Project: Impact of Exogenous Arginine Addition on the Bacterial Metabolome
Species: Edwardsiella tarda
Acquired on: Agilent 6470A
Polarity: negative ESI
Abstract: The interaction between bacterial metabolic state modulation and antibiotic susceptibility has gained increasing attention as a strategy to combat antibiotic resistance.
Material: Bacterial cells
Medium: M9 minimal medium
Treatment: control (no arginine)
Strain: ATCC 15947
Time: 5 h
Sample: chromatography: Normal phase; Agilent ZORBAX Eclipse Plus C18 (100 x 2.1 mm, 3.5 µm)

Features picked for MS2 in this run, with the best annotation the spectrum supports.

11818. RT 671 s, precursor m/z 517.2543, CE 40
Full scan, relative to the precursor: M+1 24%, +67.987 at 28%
281.249 (100) C18H33O2- | 449.267 (67) C22H42O7P- (CHNaO2 lost) | 78.958 (13) O3P- | 167.010 (11) | 110.984 (8) | 152.995 (5) | 517.253 (3) C23H43NaO9P- (precursor) | 185.021 (3) | 218.105 (2) | 450.272 (2)
Ion C23H43NaO9P-, likely [M-H+HCOONa]- of C22H43O7P; structure open. Another ion of the same compound would help confirm this.

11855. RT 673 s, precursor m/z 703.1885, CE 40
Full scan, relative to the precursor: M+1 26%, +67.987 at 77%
112.984 (100) | 295.264 (32) | 158.977 (29) | 363.253 (28) | 248.960 (25) | 226.966 (21) | 431.237 (13) | 499.225 (12) | 180.972 (12) C2HN2O8- | 130.982 (11)
C30H35F3N2O12P- fits the precursor and fragments; [M-H]- of C30H36F3N2O12P. Structure not assigned.

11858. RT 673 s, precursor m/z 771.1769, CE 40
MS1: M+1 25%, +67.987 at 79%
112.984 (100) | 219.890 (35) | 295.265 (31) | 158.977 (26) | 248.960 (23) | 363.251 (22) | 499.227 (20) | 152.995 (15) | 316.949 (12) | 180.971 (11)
Unassigned.

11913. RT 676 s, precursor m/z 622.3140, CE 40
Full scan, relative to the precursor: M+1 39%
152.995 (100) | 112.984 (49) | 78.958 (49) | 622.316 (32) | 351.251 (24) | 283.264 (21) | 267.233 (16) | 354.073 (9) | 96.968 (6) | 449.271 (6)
Unassigned.

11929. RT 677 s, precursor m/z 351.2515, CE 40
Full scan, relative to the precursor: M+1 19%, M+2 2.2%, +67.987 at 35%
283.264 (100) C18H35O2- (CHNaO2 lost) | 351.251 (62) C19H36NaO4- (precursor) | 284.267 (5)
The ion is C19H36NaO4-. Another ion of the same compound would help confirm this.

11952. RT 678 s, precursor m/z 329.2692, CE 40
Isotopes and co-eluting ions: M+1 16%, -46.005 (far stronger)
283.264 (100) C18H35O2- (CH2O2 lost) | 219.064 (28) | 115.919 (22) | 90.932 (13) | 248.902 (11) | 100.932 (11) | 146.922 (8) | 192.928 (8) | 260.903 (7) | 130.943 (7)
The ion is C19H37O4-.

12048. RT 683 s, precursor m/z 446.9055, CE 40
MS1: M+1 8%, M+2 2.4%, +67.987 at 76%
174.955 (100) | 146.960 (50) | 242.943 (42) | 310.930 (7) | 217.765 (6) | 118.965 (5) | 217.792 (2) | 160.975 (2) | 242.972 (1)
No confident match or formula.

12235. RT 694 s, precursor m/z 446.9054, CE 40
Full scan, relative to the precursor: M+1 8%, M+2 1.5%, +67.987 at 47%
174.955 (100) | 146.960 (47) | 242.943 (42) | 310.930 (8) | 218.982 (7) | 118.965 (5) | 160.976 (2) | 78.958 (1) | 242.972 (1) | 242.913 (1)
Unknown.

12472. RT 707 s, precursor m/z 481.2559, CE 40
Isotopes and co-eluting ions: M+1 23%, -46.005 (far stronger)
253.216 (100) C16H29O2- | 481.256 (51) C22H42O9P- (precursor) | 152.995 (17) C3H6O5P- | 78.958 (16) O3P- | 146.960 (10) | 115.920 (9)
The ion is C22H42O9P-.

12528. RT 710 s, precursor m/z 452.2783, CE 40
255.232 (100) C16H31O2- | 227.201 (60) C14H27O2- | 452.277 (43) C21H43NO7P- (precursor) | 174.956 (40) | 146.960 (40) | 304.914 (34) | 78.958 (27) O3P- | 321.905 (22) | 191.945 (22) | 61.987 (21)
The ion is C21H43NO7P-.
